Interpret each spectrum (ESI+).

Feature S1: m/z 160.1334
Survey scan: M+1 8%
> (55.0545 5) (C4H7+)
> (60.0812 13) (C3H10N+)
> (74.0605 1) (C3H8NO+ loss of C5H10O)
> (75.8729 1)
> (83.0490 4) (C5H7O+ loss of C3H11NO)
> (84.9593 3)
> (86.0596 3) (C4H8NO+ loss of C4H10O)
> (87.0434 1)
> (88.0389 2) (C3H6NO2+ loss of C5H12)
> (101.0599 24) (C5H9O2+ loss of C3H9N)
> (102.0551 1) (C4H8NO2+ loss of C4H10)
> (112.0733 1)
> (113.0226 1)
> (114.0551 4)
> (114.0717 1)
> (132.0658 10)
> (145.9965 1)
> (160.1334 100) (C8H18NO2+ precursor)
Which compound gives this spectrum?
The ion is C8H18NO2+. Retention time: 0.8 min. Energy setting: 32.

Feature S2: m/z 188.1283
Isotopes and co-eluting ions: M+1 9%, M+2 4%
> (58.0654 4) (C3H8N+)
> (72.0812 1) (C4H10N+)
> (90.9478 2)
> (100.0757 1) (C5H10NO+ loss of C4H8O2)
> (114.0915 6) (C6H12NO+ loss of C3H6O2)
> (128.0707 3) (C6H10NO2+ loss of C3H8O)
> (129.0919 1) (C7H13O2+ loss of C2H5NO)
> (131.9513 1)
> (142.0865 3) (C7H12NO2+ loss of C2H6O)
> (144.9589 1)
> (145.9984 1)
> (155.9828 1)
> (170.1140 1)
> (170.9151 1)
> (170.9923 1)
> (171.1504 1)
> (173.9938 3)
> (188.1284 100) (C9H18NO3+ precursor)
What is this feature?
The ion is C9H18NO3+. Retention time: 0.8 min. Energy setting: 32.

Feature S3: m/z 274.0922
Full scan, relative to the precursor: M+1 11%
> (55.0502 8)
> (60.0454 14) (C2H6NO+)
> (103.0397 14) (C4H7O3+)
> (113.9525 11)
> (121.0285 100) (C7H5O2+)
> (150.0563 15)
> (151.0404 24)
> (166.0515 13)
> (167.0341 71) (C8H7O4+)
> (178.0504 13) (C9H8NO3+ loss of C2H8O4)
> (179.0348 17) (C9H7O4+ loss of C2H9NO3)
> (196.0609 14) (C9H10NO4+ loss of C2H6O3)
> (197.0450 54) (C9H9O5+ loss of C2H7NO2)
> (214.0724 15)
> (232.0833 14)
> (256.0928 11)
> (274.0947 46) (C11H16NO7+ precursor)
Identity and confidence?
The ion is C11H16NO7+. Likely class: Organooxygen compounds. Retention time: 0.8 min. Energy setting: 32.
Chance of each structure: N-acetylneuraminate, CC(=O)NC1C(O)CC(O)(C(=O)O)OC1C(O)C(O)CO as [M+H-2H2O]+: 0.30; 5-N-Acetyl-2-deoxy-2,3-didehydro-neuraminic acid, CC(=O)NC1C(O)C=C(C(=O)O)OC1C(O)C(O)CO as [M+H-H2O]+: 0.18; CC(=O)NC1C2CC(O)(OC1C(O)C(O)CO)C(=O)O2 as [M+H-H2O]+: 0.04; none of these: 0.48

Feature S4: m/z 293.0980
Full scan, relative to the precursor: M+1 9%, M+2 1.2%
> (74.0600 2) (C3H8NO+)
> (86.0600 5) (C4H8NO+)
> (88.0394 4) (C3H6NO2+)
> (102.0546 2) (C4H8NO2+)
> (114.0550 7) (C5H8NO2+)
> (132.0657 52) (C5H10NO3+)
> (160.0606 100) (C6H10NO4+ (*CCN(CC(=O)O)CC(=O)O))
> (247.0930 3) (C9H15N2O6+ loss of CH2O2)
> (293.0979 15) (C10H17N2O8+ precursor)
Identity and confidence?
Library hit: EDTA; C10H16N2O8; [M+H]+; O=C(O)CN(CCN(CC(=O)O)CC(=O)O)CC(=O)O. Retention time: 0.8 min. Energy setting: 32.

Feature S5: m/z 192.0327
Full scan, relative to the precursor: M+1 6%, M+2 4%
> (58.9952 3)
> (83.9304 4)
> (86.9899 7) (C3H3OS+)
> (88.0394 19) (C3H6NO2+)
> (100.0216 17) (C4H6NS+ loss of C2H4O4)
> (102.9479 3)
> (105.0005 10) (C3H5O2S+ loss of C3H5NO2)
> (127.9562 11) (C4O3S+•)
> (129.0009 3)
> (141.9346 4)
> (145.9688 13)
> (146.0272 100) (C5H8NO2S+ loss of CH2O2)
> (159.9460 10)
> (163.9773 3)
> (175.0056 4) (C6H7O4S+ loss of NH3)
> (177.9565 13)
> (192.0325 14) (C6H10NO4S+ precursor)
Which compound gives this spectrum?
Likely formula C6H9NO4S ([M+H]+, ion C6H10NO4S+). Likely class: Carboxylic acids and derivatives. Retention time: 0.9 min. Energy setting: 32.
Chance of each structure for C6H9NO4S [M+H]+: 2-methyl-1,3-thiazolidine-2,4-dicarboxylic acid, CC1(C(=O)O)NC(C(=O)O)CS1: 0.50; 2-(carboxymethyl)-1,3-thiazolidine-4-carboxylic acid, O=C(O)CC1NC(C(=O)O)CS1: 0.08; 2-methyl-1,3-thiazolidine-2,5-dicarboxylic acid, CC1(C(=O)O)NCC(C(=O)O)S1: 0.05; thiomorpholine-3,5-dicarboxylic acid, O=C(O)C1CSCC(C(=O)O)N1: 0.04; none of these: 0.33

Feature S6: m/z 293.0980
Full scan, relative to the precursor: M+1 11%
> (74.0599 2) (C3H8NO+)
> (86.0604 4) (C4H8NO+)
> (88.0398 4) (C3H6NO2+)
> (114.0553 7) (C5H8NO2+)
> (132.0658 52) (C5H10NO3+)
> (160.0607 100) (C6H10NO4+ (*CCN(CC(=O)O)CC(=O)O))
> (247.0920 3) (C9H15N2O6+ loss of CH2O2)
> (293.0979 16) (C10H17N2O8+ precursor)
Which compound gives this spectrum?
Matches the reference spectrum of EDTA. Formula C10H16N2O8, ion [M+H]+, structure O=C(O)CN(CCN(CC(=O)O)CC(=O)O)CC(=O)O. Retention time: 0.9 min. Energy setting: 32.

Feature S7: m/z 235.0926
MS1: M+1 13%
> (56.0497 10) (C3H6N+)
> (72.0809 79) (C4H10N+)
> (72.9372 8)
> (90.9481 7)
> (102.0551 65) (C4H8NO2+)
> (116.9636 15)
> (118.0865 100) (C5H12NO2+)
> (132.0654 19) (C5H10NO3+)
> (140.9085 8)
> (160.0615 30) (C6H10NO4+ loss of C2H5NO2)
> (160.9406 6)
> (173.9493 33)
> (189.0884 15)
> (206.9587 12)
> (217.0820 14) (C8H13N2O5+ loss of H2O)
> (235.0914 42) (C8H15N2O6+ precursor)
What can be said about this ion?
Likely formula C8H14N2O6 ([M+H]+, ion C8H15N2O6+). Retention time: 0.9 min. Energy setting: 32.
Chance of each structure for C8H14N2O6 [M+H]+: Ethylenediaminetriacetic acid, O=C(O)CNCCN(CC(=O)O)CC(=O)O: 0.49; none of these: 0.51

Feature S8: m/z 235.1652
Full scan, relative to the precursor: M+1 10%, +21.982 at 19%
> (72.0809 63) (C4H10N+)
> (72.9373 2)
> (89.9398 4)
> (90.9479 2)
> (102.0549 15) (C4H8NO2+)
> (118.0864 100) (C5H12NO2+)
> (132.0657 4)
> (160.0622 8)
> (160.9394 4)
> (173.9481 14)
> (189.0879 5)
> (192.9672 3)
> (217.0832 3)
Annotation?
The ion is C10H23N2O4+. Retention time: 0.9 min. Energy setting: 32.

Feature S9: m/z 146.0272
> (56.9428 8)
> (58.9954 12) (C2H3S+ loss of C3H5NO2)
> (72.9372 6)
> (74.9531 9)
> (86.0599 11) (C4H8NO+ loss of COS)
> (86.0970 13)
> (86.9899 10) (C3H3OS+ loss of C2H5NO)
> (87.0442 27) (C4H7O2+ loss of CHNS)
> (90.9478 18)
> (100.0217 100) (C4H6NS+ loss of CH2O2)
> (100.0757 7)
> (100.1117 13)
> (101.0601 8)
> (105.0008 28) (C3H5O2S+ loss of C2H3N)
> (118.0646 9)
> (118.9425 18)
> (136.9538 9)
> (146.0276 51) (C5H8NO2S+ precursor)
What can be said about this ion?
The ion is C5H8NO2S+. Likely class: Carboxylic acids and derivatives. Possibly formed in the source. Retention time: 1.0 min. Energy setting: 32.

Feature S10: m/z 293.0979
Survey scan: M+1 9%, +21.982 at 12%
> (74.0601 2) (C3H8NO+)
> (86.0595 4) (C4H8NO+)
> (88.0395 4) (C3H6NO2+)
> (102.0547 3) (C4H8NO2+)
> (114.0548 7) (C5H8NO2+)
> (132.0658 49) (C5H10NO3+)
> (160.0607 100) (C6H10NO4+ (*CCN(CC(=O)O)CC(=O)O))
> (247.0931 3) (C9H15N2O6+ loss of CH2O2)
> (293.0988 17) (C10H17N2O8+ precursor)
Identity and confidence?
C10H16N2O8, seen as [M+H]+. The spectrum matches EDTA, O=C(O)CN(CCN(CC(=O)O)CC(=O)O)CC(=O)O (MSI level 2). Retention time: 1.0 min. Energy setting: 32.

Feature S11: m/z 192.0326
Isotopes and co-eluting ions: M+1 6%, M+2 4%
> (58.9954 4) (C2H3S+)
> (83.9300 3)
> (86.9899 6) (C3H3OS+)
> (88.0394 19) (C3H6NO2+)
> (100.0217 17) (C4H6NS+ loss of C2H4O4)
> (102.9476 2)
> (105.0006 10) (C3H5O2S+ loss of C3H5NO2)
> (127.9562 8)
> (129.0016 3)
> (141.9356 4)
> (144.9586 2)
> (145.9687 12)
> (146.0271 100) (C5H8NO2S+ loss of CH2O2)
> (159.9461 8)
> (163.9774 4)
> (175.0052 4) (C6H7O4S+ loss of NH3)
> (177.9563 11)
> (192.0321 12) (C6H10NO4S+ precursor)
Best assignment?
Likely formula C6H9NO4S ([M+H]+, ion C6H10NO4S+). Retention time: 1.0 min. Energy setting: 32.
Chance of each structure for C6H9NO4S [M+H]+: 2-methyl-1,3-thiazolidine-2,4-dicarboxylic acid, CC1(C(=O)O)NC(C(=O)O)CS1: 0.50; 2-(carboxymethyl)-1,3-thiazolidine-4-carboxylic acid, O=C(O)CC1NC(C(=O)O)CS1: 0.08; 2-methyl-1,3-thiazolidine-2,5-dicarboxylic acid, CC1(C(=O)O)NCC(C(=O)O)S1: 0.05; thiomorpholine-3,5-dicarboxylic acid, O=C(O)C1CSCC(C(=O)O)N1: 0.04; none of these: 0.33

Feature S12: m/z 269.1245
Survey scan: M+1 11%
> (72.0446 7) (C3H6NO+)
> (95.0603 2) (C5H7N2+)
> (110.0714 89) (C5H8N3+ histidine immonium)
> (114.0549 14) (C5H8NO2+ (*C(=O)CCNC(C)=O))
> (156.0472 3)
> (156.0770 100) (C6H10N3O2+ (*NC(Cc1cnc[nH]1)C(=O)O))
> (164.0826 4) (C8H10N3O+)
> (210.0868 4) (C9H12N3O3+ (*CCC(=O)NC(Cc1cnc[nH]1)C(=O)O))
> (223.1178 14)
> (251.1153 7)
> (269.1282 31)
Annotation?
[M+H]+, C11H16N4O4, CC(=O)NCCC(=O)NC(Cc1cnc[nH]1)C(=O)O, N-Acetyl-L-carnosine [level 2]. Retention time: 1.0 min. Energy setting: 32.

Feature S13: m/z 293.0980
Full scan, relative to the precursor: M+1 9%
> (86.0597 5) (C4H8NO+)
> (88.0397 4) (C3H6NO2+)
> (102.0554 2) (C4H8NO2+)
> (114.0551 7) (C5H8NO2+)
> (132.0657 50) (C5H10NO3+)
> (160.0606 100) (C6H10NO4+ (*CCN(CC(=O)O)CC(=O)O))
> (247.0938 3)
> (293.0977 16) (C10H17N2O8+ precursor)
Best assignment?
EDTA, C10H16N2O8, [M+H]+, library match (level 2). SMILES O=C(O)CN(CCN(CC(=O)O)CC(=O)O)CC(=O)O. Retention time: 1.1 min. Energy setting: 32.

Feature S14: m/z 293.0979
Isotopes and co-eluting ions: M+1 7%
> (86.0602 4) (C4H8NO+)
> (88.0394 4) (C3H6NO2+)
> (114.0553 7) (C5H8NO2+)
> (132.0657 54) (C5H10NO3+)
> (160.0605 100) (C6H10NO4+ (*CCN(CC(=O)O)CC(=O)O))
> (220.9802 4)
> (247.0930 4) (C9H15N2O6+ loss of CH2O2)
> (264.9312 2)
> (293.0948 17) (C10H17N2O8+ precursor)
Best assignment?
Putatively EDTA (C10H16N2O8, [M+H]+): O=C(O)CN(CCN(CC(=O)O)CC(=O)O)CC(=O)O. Retention time: 1.1 min. Energy setting: 32.

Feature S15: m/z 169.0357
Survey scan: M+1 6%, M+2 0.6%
> (98.0348 2) (C3H4N3O+ loss of C2HNO2)
> (111.0849 1)
> (126.0300 7) (C4H4N3O2+ loss of HNCO)
> (141.0409 21) (C4H5N4O2+ loss of CO)
> (152.0091 8)
> (169.0358 100) (C5H5N4O3+ precursor)
What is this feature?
The ion is C5H5N4O3+. Retention time: 1.2 min. Energy setting: 32.

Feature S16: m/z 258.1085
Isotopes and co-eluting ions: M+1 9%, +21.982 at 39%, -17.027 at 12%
> (84.0445 100) (C4H6NO+)
> (104.1071 34)
> (124.9994 3)
> (129.0660 22) (C5H9N2O2+)
> (130.0502 55) (C5H8NO3+)
> (147.0762 12) (C5H11N2O3+)
> (154.9692 5)
> (163.9007 3)
> (167.0822 5) (C8H11N2O2+ loss of C2H5NO3)
> (195.0765 14) (C9H11N2O3+ loss of CH5NO2)
> (202.9122 4)
> (211.9436 4)
> (212.1025 8) (C9H14N3O3+ loss of CH2O2)
> (213.0879 9) (C9H13N2O4+ loss of CH3NO)
> (223.0726 22)
> (240.0965 10)
> (241.0816 43) (C10H13N2O5+ loss of NH3)
> (258.1096 26) (C10H16N3O5+ precursor)
Which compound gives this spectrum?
The ion is C10H16N3O5+. Another ion of the same compound would help confirm this. Retention time: 1.3 min. Energy setting: 32.

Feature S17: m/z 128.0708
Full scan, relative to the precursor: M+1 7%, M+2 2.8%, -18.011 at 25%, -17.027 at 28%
> (51.9406 4)
> (55.0544 7) (C4H7+ loss of C2H3NO2)
> (55.0703 4)
> (57.0452 17)
> (68.9971 34) (C3HO2+ loss of C3H9N)
> (70.0656 3)
> (72.0438 4)
> (80.0503 3)
> (82.0652 100) (C5H8N+ loss of CH2O2)
> (84.0445 6) (C4H6NO+ loss of C2H4O)
> (84.0808 7) (C5H10N+ loss of CO2)
> (86.0598 14) (C4H8NO+ loss of C2H2O)
> (87.0076 4)
> (96.9372 3)
> (100.0760 25) (C5H10NO+ loss of CO)
> (110.0339 4)
> (110.0612 8)
> (128.0709 93) (C6H10NO2+ precursor)
What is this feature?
The ion is C6H10NO2+. Retention time: 1.3 min. Energy setting: 32.

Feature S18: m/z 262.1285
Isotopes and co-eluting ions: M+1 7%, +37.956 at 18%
> (60.0810 13) (C3H10N+)
> (78.9698 4)
> (84.9596 5)
> (85.0285 59) (C4H5O2+)
> (203.0559 6) (C8H11O6+ loss of C3H9N)
> (262.1291 100) (C11H20NO6+ precursor)
What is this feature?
[M+H]+ of CAR 4:1;O2, C11H19NO6 (rule-based lipid annotation). Retention time: 1.3 min. Energy setting: 32.

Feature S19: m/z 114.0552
> (55.0182 5) (C3H3O+ loss of C2H5NO)
> (68.0497 49) (C4H6N+ loss of CH2O2)
> (69.0335 6) (C4H5O+ loss of CH3NO)
> (69.0698 11)
> (71.0328 4)
> (72.0446 5) (C3H6NO+ loss of C2H2O)
> (79.0542 11)
> (82.0289 15) (C4H4NO+ loss of CH4O)
> (86.0596 23) (C4H8NO+ loss of CO)
> (86.0712 24)
> (86.0963 6)
> (87.0438 9) (C4H7O2+ loss of HCN)
> (90.9744 4)
> (96.0444 14) (C5H6NO+ loss of H2O)
> (96.0810 13)
> (96.9384 9)
> (97.0284 6) (C5H5O2+ loss of NH3)
> (114.0534 100)
What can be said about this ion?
Likely formula C5H7NO2 ([M+H]+, ion C5H8NO2+). Retention time: 1.3 min. Energy setting: 32.

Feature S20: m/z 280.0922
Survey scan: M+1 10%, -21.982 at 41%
> (86.0966 7) (C5H12N+)
> (101.9806 4)
> (102.9837 4)
> (104.1070 61) (C5H14NO+)
> (106.0065 4)
> (139.0543 4)
> (150.9362 7)
> (168.9486 5)
> (174.0136 5)
> (202.9667 4)
> (221.0185 100) (C5H11NaO6P+ loss of C3H9N)
> (233.9047 5)
> (261.9161 5)
> (266.9964 8)
> (280.0925 59) (C8H20NNaO6P+ precursor)
Which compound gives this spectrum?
[M+Na]+ of C8H20NO6P: Glycero-3-phosphocholine, C[N+](C)(C)CCOP(=O)([O-])OCC(O)CO, or an isomer much like it. Retention time: 1.4 min. Energy setting: 32.
Chance of each structure for C8H20NO6P [M+Na]+: Glycero-3-phosphocholine, C[N+](C)(C)CCOP(=O)([O-])OCC(O)CO: 0.48; none of these: 0.52

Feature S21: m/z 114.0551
> (55.0183 7) (C3H3O+ loss of C2H5NO)
> (68.0497 45) (C4H6N+ loss of CH2O2)
> (69.0338 4) (C4H5O+ loss of CH3NO)
> (69.0703 14)
> (70.0658 6) (C4H8N+ loss of CO2)
> (71.0326 4)
> (72.0449 8) (C3H6NO+ loss of C2H2O)
> (79.0548 7)
> (82.0291 16) (C4H4NO+ loss of CH4O)
> (86.0603 100) (C4H8NO+ loss of CO)
> (86.0715 18)
> (87.0442 9) (C4H7O2+ loss of HCN)
> (87.0556 13)
> (96.0447 10) (C5H6NO+ loss of H2O)
> (96.0813 10)
> (97.0295 6)
> (97.0646 4)
> (114.0542 92) (C5H8NO2+ precursor)
Annotation?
The ion is C5H8NO2+. Retention time: 1.4 min. Energy setting: 32.

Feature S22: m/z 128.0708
> (51.9402 4)
> (55.0550 8) (C4H7+ loss of C2H3NO2)
> (57.0450 25)
> (58.0293 5) (C2H4NO+ loss of C4H6O)
> (68.9973 10) (C3HO2+ loss of C3H9N)
> (82.0652 100) (C5H8N+ loss of CH2O2)
> (84.0442 11) (C4H6NO+ loss of C2H4O)
> (84.0806 7) (C5H10N+ loss of CO2)
> (86.0600 13) (C4H8NO+ loss of C2H2O)
> (96.9381 7)
> (100.0753 19) (C5H10NO+ loss of CO)
> (101.0597 5) (C5H9O2+ loss of HCN)
> (110.0598 7) (C6H8NO+ loss of H2O)
> (111.0556 5)
> (128.0711 88) (C6H10NO2+ precursor)
Best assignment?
The ion is C6H10NO2+. Retention time: 1.5 min. Energy setting: 32.
Chance of each structure: O=C(O)C1=NCCCC1 as [M+H]+: 0.24; Isoguvacine, O=C(O)C1=CCNCC1 as [M+H]+: 0.07; O=C(O)C1CCC(O)CN1 as [M+H-H2O]+: 0.04; 4-Methylene-proline, C=C1CNC(C(=O)O)C1 as [M+H]+: 0.04; none of these: 0.61

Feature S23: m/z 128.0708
> (51.9403 4)
> (55.0548 5) (C4H7+ loss of C2H3NO2)
> (57.0449 19)
> (65.9804 3)
> (68.9977 6) (C3HO2+ loss of C3H9N)
> (82.0652 100) (C5H8N+ loss of CH2O2)
> (83.0495 3)
> (83.0855 3)
> (84.0448 6) (C4H6NO+ loss of C2H4O)
> (84.0809 5) (C5H10N+ loss of CO2)
> (86.0595 15) (C4H8NO+ loss of C2H2O)
> (96.9378 8)
> (100.0752 18) (C5H10NO+ loss of CO)
> (110.0603 8) (C6H8NO+ loss of H2O)
> (114.9483 5)
> (128.0714 83) (C6H10NO2+ precursor)
What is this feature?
The ion is C6H10NO2+. Retention time: 1.6 min. Energy setting: 32.

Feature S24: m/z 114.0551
> (55.0181 18) (C3H3O+ loss of C2H5NO)
> (68.0497 60) (C4H6N+ loss of CH2O2)
> (69.0334 8) (C4H5O+ loss of CH3NO)
> (69.0701 19)
> (70.0652 10) (C4H8N+ loss of CO2)
> (72.0446 11) (C3H6NO+ loss of C2H2O)
> (79.0540 18)
> (82.0290 26) (C4H4NO+ loss of CH4O)
> (86.0598 41) (C4H8NO+ loss of CO)
> (86.0714 37)
> (86.0967 9)
> (87.0435 24) (C4H7O2+ loss of HCN)
> (87.0553 42)
> (96.0440 15) (C5H6NO+ loss of H2O)
> (96.0809 18)
> (96.9363 10)
> (97.0115 10)
> (114.0528 100)
Annotation?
Likely formula C5H7NO2 ([M+H]+, ion C5H8NO2+). Retention time: 1.6 min. Energy setting: 32.

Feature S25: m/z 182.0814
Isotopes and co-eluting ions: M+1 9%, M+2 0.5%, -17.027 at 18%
> (91.0544 5) (C7H7+ loss of C2H5NO3)
> (119.0492 18) (C8H7O+ loss of CH5NO2)
> (123.0441 32) (C7H7O2+ loss of C2H5NO)
> (136.0758 100) (C8H10NO+ loss of CH2O2)
> (147.0441 17) (C9H7O2+ loss of H2O + NH3)
> (165.0547 53) (C9H9O3+ loss of NH3)
> (182.0812 7) (C9H12NO3+ precursor)
Best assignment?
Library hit: Tyrosine; C9H11NO3; [M+H]+; NC(Cc1ccc(O)cc1)C(=O)O. Retention time: 1.6 min. Energy setting: 32.

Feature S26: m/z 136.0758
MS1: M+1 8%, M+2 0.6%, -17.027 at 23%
> (91.0543 95) (C7H7+ loss of CH3NO)
> (92.0580 2)
> (107.0489 3)
> (109.0646 3)
> (118.0649 5) (C8H8N+ loss of H2O)
> (119.0492 71) (C8H7O+ loss of NH3)
> (120.0530 2)
> (136.0758 100) (C8H10NO+ precursor)
What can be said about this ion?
The ion is C8H10NO+. Possibly formed in the source. Retention time: 1.6 min. Energy setting: 32.

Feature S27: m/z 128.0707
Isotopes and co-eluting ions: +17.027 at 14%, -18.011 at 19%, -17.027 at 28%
> (55.0550 5) (C4H7+ loss of C2H3NO2)
> (57.0450 24)
> (68.9973 8) (C3HO2+ loss of C3H9N)
> (70.0657 4)
> (72.0449 4)
> (82.0653 100) (C5H8N+ loss of CH2O2)
> (83.0499 3)
> (84.0443 5) (C4H6NO+ loss of C2H4O)
> (84.0806 5) (C5H10N+ loss of CO2)
> (86.0603 13) (C4H8NO+ loss of C2H2O)
> (87.0085 4)
> (96.9377 7)
> (100.0757 16) (C5H10NO+ loss of CO)
> (110.0605 6) (C6H8NO+ loss of H2O)
> (116.8381 4)
> (128.0715 80) (C6H10NO2+ precursor)
Which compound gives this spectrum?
The ion is C6H10NO2+. Retention time: 1.6 min. Energy setting: 32.

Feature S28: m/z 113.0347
> (57.0339 1) (C3H5O+ loss of CN2O)
> (67.0179 2)
> (67.0543 3)
> (68.0496 2)
> (70.0289 21) (C3H4NO+ loss of HNCO)
> (71.0491 2)
> (80.9928 1)
> (82.0289 1)
> (85.0285 2)
> (95.0120 4)
> (95.0243 2) (C4H3N2O+ loss of H2O)
> (95.0489 2)
> (95.0854 1)
> (96.0082 16) (C4H2NO2+ loss of NH3)
> (96.0443 2)
> (99.0035 7)
> (111.0235 2)
> (113.0348 100) (C4H5N2O2+ precursor)
Best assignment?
Likely formula C4H4N2O2 ([M+H]+, ion C4H5N2O2+). Retention time: 1.7 min. Energy setting: 32.
Chance of each structure for C4H4N2O2 [M+H]+: Uracil, O=c1cc[nH]c(=O)[nH]1: 0.36; none of these: 0.64

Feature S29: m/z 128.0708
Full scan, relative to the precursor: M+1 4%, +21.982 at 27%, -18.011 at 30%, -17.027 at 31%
> (51.9403 7)
> (55.0547 8) (C4H7+ loss of C2H3NO2)
> (57.0450 23)
> (68.9974 7) (C3HO2+ loss of C3H9N)
> (70.0653 3)
> (82.0651 100) (C5H8N+ loss of CH2O2)
> (83.0501 4)
> (84.0448 4) (C4H6NO+ loss of C2H4O)
> (84.0809 6) (C5H10N+ loss of CO2)
> (86.0606 13) (C4H8NO+ loss of C2H2O)
> (96.9375 7)
> (100.0760 18) (C5H10NO+ loss of CO)
> (100.9367 3)
> (110.0604 5) (C6H8NO+ loss of H2O)
> (128.0717 80) (C6H10NO2+ precursor)
Best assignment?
The ion is C6H10NO2+. Retention time: 1.7 min. Energy setting: 32.

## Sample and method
Sample origin: Homo sapiens
Instrument: Thermo Q Exactive HF-X Orbitrap
Study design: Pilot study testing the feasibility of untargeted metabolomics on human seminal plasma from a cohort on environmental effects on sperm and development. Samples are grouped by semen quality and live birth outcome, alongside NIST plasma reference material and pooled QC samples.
Preparation in this study: Seminal plasma (50 µL) extracted with methanol containing tryptophan-d5, dried, reconstituted in water-methanol; reversed-phase UPLC HSS T3 C18, Q Exactive HF-X Orbitrap.
Run type: standard
Material: NIST SRM 1950 blood plasma
Run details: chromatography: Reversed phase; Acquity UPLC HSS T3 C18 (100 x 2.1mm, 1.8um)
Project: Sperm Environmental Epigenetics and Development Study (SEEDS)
